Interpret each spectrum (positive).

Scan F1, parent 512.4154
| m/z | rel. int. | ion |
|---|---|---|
| 89.060 | 100 | C4H9O2+ |
| 133.086 | 65 | C6H13O3+ |
| 327.201 | 26 | C14H31O8+ |
| 177.112 | 15 | C8H17O4+ |
| 239.150 | 3 |  |
| 87.044 | 3 |  |
| 283.174 | 3 |  |
| 221.139 | 3 |  |
| 328.205 | 3 |  |
| 134.089 | 2 |  |
| 90.063 | 2 |  |
| 57.070 | 1 |  |
Assignment: C26H58NO8+; most likely C26H54O8 as [M+NH4]+. No structure assigned. Likely class: Organooxygen compounds. Estimated probability 0.96. RT = 7.0 min.
Structure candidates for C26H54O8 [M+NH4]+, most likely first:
- Dodecylheptaglycol, CCCCCCCCCCCCOCCOCCOCCOCCOCCOCCOCCO (30%)
- CCCCCCCCCCC(C)OCCOCCOCCOCCOCCOCCOCCO (in silico) (5%)
- something else (65%)

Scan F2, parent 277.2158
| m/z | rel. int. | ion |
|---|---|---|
| 277.216 | 100 | C18H29O2+ precursor |
| 135.117 | 59 | C10H15+ |
| 121.101 | 48 | C9H13+ |
| 93.070 | 46 | C7H9+ |
| 107.086 | 39 | C8H11+ |
| 95.086 | 26 | C7H11+ |
| 149.133 | 25 | C11H17+ |
| 81.070 | 24 | C6H9+ |
| 79.055 | 24 | C6H7+ |
| 67.055 | 12 | C5H7+ |
| 179.144 | 11 | C12H19O+ (C6H10O lost) |
| 105.070 | 11 | C8H9+ |
| 99.081 | 10 | C6H11O+ |
| 71.086 | 10 | C5H11+ |
Assignment: Ion formula C18H29O2+; adduct and structure open. Estimated probability 1.00. RT = 6.5 min

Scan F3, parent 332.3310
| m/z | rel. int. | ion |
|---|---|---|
| 332.331 | 100 | C23H42N+ precursor |
| 91.054 | 52 | C7H7+ |
| 240.269 | 22 | C16H34N+ (C7H8 lost) |
| 58.066 | 17 | C3H8N+ |
| 308.869 | 5 |  |
| 285.854 | 5 |  |
| 301.216 | 5 |  |
| 57.070 | 3 | C4H9+ |
| 159.815 | 3 |  |
| 309.875 | 3 |  |
| 56.080 | 2 |  |
Assignment: [M]+ of C23H42N: Benzyl-dimethyl-tetradecylammonium, CCCCCCCCCCCCCC[N+](C)(C)Cc1ccccc1, or an isomer much like it. Estimated probability 0.94. RT = 6.9 min.
Structure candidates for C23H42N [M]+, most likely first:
- Benzyl-dimethyl-tetradecylammonium, CCCCCCCCCCCCCC[N+](C)(C)Cc1ccccc1 (94%)
- something else (6%)

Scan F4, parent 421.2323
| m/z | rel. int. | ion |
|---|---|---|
| 421.233 | 100 | C18H39NaO7P+ precursor |
| 146.982 | 41 | C2H5NaO4P+ |
| 321.143 | 33 | C12H27NaO6P+ |
| 221.055 | 15 | C6H15NaO5P+ |
| 203.044 | 9 | C6H13NaO4P+ |
| 56.042 | 1 |  |
| 262.781 | 1 |  |
| 66.033 | 1 |  |
| 51.036 | 1 |  |
Assignment: C18H39NaO7P+; most likely C18H39O7P as [M+Na]+. No structure assigned. Likely class: Organic phosphoric acids and derivatives. Estimated probability 1.00. RT = 6.6 min.
Structure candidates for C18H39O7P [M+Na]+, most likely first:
- Tri(butoxyethyl)phosphate, CCCCOCCOP(=O)(OCCOCCCC)OCCOCCCC (17%)
- something else (83%)

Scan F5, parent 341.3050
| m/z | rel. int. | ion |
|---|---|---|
| 341.305 | 100 | C21H41O3+ precursor |
| 57.070 | 64 | C4H9+ |
| 71.086 | 46 | C5H11+ |
| 85.101 | 40 | C6H13+ |
| 81.070 | 30 | C6H9+ |
| 95.086 | 26 | C7H11+ |
| 109.101 | 13 | C8H13+ |
| 57.034 | 11 | C3H5O+ |
| 97.101 | 11 | C7H13+ |
| 83.086 | 10 | C6H11+ |
| 192.856 | 9 |  |
| 285.280 | 8 | C18H37O2+ (C3H4O lost) |
| 327.672 | 8 |  |
| 67.055 | 7 | C5H7+ |
Assignment: Ion formula C21H41O3+; adduct and structure open. Estimated probability 1.00. RT = 6.7 min

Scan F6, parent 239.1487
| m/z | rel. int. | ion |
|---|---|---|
| 89.060 | 100 | C4H9O2+ |
| 133.086 | 41 | C6H13O3+ |
| 192.911 | 19 |  |
| 210.922 | 8 |  |
| 174.900 | 3 |  |
| 239.149 | 3 | C10H23O6+ precursor |
| 90.063 | 3 |  |
| 195.123 | 2 |  |
| 151.096 | 2 |  |
| 57.070 | 2 |  |
Assignment: Ion formula C10H23O6+; adduct and structure open. May be an in-source fragment. Estimated probability 1.00. RT = 7.0 min

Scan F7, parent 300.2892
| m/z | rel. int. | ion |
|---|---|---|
| 62.060 | 100 | C2H8NO+ |
| 283.262 | 12 | C18H35O2+ (NH3 lost) |
| 300.290 | 10 | C18H38NO2+ precursor |
| 57.070 | 8 | C4H9+ |
| 71.086 | 6 | C5H11+ |
| 95.085 | 4 | C7H11+ |
| 282.279 | 4 | C18H36NO+ (H2O lost) |
| 85.101 | 4 | C6H13+ |
| 81.070 | 2 | C6H9+ |
| 109.101 | 1 | C8H13+ |
| 235.896 | 1 |  |
| 123.117 | 1 | C9H15+ |
Assignment: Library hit: Palmitoylethanolamide; C18H37NO2; [M+H]+; C(CCCCCCCCCCCC)CCC(=O)NCCO. In shorthand, NAE 16:0. Chain, branch and double-bond positions are not determined. RT = 7.2 min

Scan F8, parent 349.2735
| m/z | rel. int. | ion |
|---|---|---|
| 349.274 | 100 | C22H37O3+ precursor |
| 179.143 | 41 | C12H19O+ |
| 123.081 | 26 | C8H11O+ |
| 293.211 | 7 | C18H29O3+ (C4H8 lost) |
| 107.086 | 5 | C8H11+ |
| 66.977 | 4 |  |
Assignment: Best ion formula, uncertain: C22H37O3+. Estimated probability 0.85. RT = 7.0 min

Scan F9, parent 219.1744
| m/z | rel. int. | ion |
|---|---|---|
| 219.175 | 100 | C15H23O+ precursor |
| 57.070 | 20 | C4H9+ |
| 163.112 | 3 | C11H15O+ (C4H8 lost) |
| 84.960 | 3 |  |
| 203.143 | 2 | C14H19O+ (CH4 lost) |
| 159.116 | 2 | C12H15+ (C3H8O lost) |
| 135.080 | 2 | C9H11O+ (C6H12 lost) |
| 56.965 | 1 |  |
Assignment: Ion formula C15H23O+; adduct and structure open. Estimated probability 1.00. RT = 6.6 min

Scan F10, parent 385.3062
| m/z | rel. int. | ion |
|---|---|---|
| 130.050 | 100 | C5H8NO3+ |
| 129.066 | 37 | C5H9N2O2+ |
| 147.076 | 34 | C5H11N2O3+ |
| 84.045 | 24 | C4H6NO+ |
| 83.061 | 11 | C4H7N2+ |
| 256.263 | 8 | C16H34NO+ |
| 101.071 | 7 | C4H9N2O+ |
| 95.086 | 3 | C7H11+ |
| 81.070 | 2 | C6H9+ |
| 83.086 | 2 |  |
| 365.994 | 2 |  |
| 80.923 | 2 |  |
| 71.086 | 2 |  |
Assignment: Gln-C16:0, C21H40N2O4, [M+H]+, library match (level 2). SMILES CCCCCCCCCCCCCCCC(=O)NC(CCC(N)=O)C(=O)O The spectrum does not place double bonds or branches. RT = 6.7 min

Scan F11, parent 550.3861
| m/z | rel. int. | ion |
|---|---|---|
| 184.073 | 100 | C5H15NO4P+ |
| 104.107 | 82 | C5H14NO+ |
| 86.097 | 24 | C5H12N+ |
| 550.387 | 10 | C28H57NO7P+ precursor |
| 125.000 | 5 | C2H6O4P+ |
| 60.081 | 4 | C3H10N+ |
| 440.353 | 3 |  |
| 251.718 | 3 |  |
| 237.075 | 3 |  |
Assignment: [M+H]+ of LPC 20:1, C28H56NO7P (rule-based lipid annotation). RT = 7.0 min

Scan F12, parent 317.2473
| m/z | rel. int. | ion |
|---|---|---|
| 317.247 | 100 | C21H33O2+ precursor |
| 91.054 | 39 | C7H7+ |
| 285.221 | 33 | C20H29O+ (CH4O lost) |
| 169.101 | 32 | C13H13+ |
| 117.070 | 28 | C9H9+ |
| 131.086 | 27 | C10H11+ |
| 145.101 | 27 | C11H13+ |
| 243.211 | 26 | C18H27+ (C3H6O2 lost) |
| 81.070 | 25 | C6H9+ |
| 267.208 | 14 |  |
| 201.127 | 14 | C14H17O+ |
| 115.964 | 13 |  |
| 157.101 | 12 | C12H13+ |
| 95.085 | 12 | C7H11+ |
Assignment: Ion formula C21H33O2+; adduct and structure open. Estimated probability 1.00. RT = 7.1 min

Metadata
Species: Mus musculus
Mass spectrometer: Q Exactive
Study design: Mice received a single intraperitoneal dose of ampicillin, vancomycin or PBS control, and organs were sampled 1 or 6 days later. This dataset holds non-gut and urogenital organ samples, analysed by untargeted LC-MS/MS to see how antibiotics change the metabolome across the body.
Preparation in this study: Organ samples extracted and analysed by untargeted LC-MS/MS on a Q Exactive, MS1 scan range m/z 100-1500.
Sex: female
Material: liver
Dataset: ABX 3D Mouse Plates 22-28
